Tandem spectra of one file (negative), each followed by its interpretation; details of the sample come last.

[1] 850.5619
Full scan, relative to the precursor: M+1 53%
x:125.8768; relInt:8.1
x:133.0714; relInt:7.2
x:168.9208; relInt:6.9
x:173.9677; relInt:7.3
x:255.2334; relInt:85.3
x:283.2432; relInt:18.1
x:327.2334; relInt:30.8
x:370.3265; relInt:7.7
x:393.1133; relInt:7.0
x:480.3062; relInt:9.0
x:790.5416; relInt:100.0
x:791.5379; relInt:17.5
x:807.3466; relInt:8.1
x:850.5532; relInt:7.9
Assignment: Head-group and chain ions give phosphatidylcholine: PC 16:0_22:6, C46H80NO8P, [M+HCOO]-. Chain lengths come from the fragments; sn-positions and double-bond positions are open. It comes off at 617 s. Energy setting: 28.
Fragment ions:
  850.5532: C47H81NO10P- precursor
  790.5416: C45H77NO8P- loss of C2H4O2
  327.2334: C22H31O2-
  283.2432: C21H31-
  255.2334: C16H31O2-
  173.9677: C4NO7-

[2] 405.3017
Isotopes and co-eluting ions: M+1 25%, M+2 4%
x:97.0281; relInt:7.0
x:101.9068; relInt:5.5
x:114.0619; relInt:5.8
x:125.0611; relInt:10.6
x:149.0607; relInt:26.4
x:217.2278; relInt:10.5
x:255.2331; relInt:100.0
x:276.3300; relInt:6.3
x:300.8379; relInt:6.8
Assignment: Composition C25H41O4-; not identified further. It comes off at 619 s. Energy setting: 28.
Fragment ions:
  255.2331: C16H31O2-
  149.0607: C9H9O2-
  125.0611: C7H9O2-

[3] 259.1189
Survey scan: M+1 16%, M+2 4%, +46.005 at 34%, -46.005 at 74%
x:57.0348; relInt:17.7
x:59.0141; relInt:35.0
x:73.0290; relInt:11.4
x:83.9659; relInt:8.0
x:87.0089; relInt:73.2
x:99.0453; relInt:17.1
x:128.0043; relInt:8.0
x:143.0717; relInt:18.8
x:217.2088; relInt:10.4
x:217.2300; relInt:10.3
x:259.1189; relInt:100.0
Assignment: Composition C12H19O6-; not identified further. It comes off at 618 s. Energy setting: 28.
Fragment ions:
  259.1189: C12H19O6- precursor
  143.0717: C7H11O3-
  99.0453: C5H7O2-
  87.0089: C3H3O3-
  73.0290: C3H5O2-
  59.0141: C2H3O2-
  57.0348: C3H5O-

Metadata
Organism or sample type: Mus musculus
Mass spectrometer: Thermo Q Exactive HF hybrid Orbitrap
Material: liver
Medium: standard chow diet
Title: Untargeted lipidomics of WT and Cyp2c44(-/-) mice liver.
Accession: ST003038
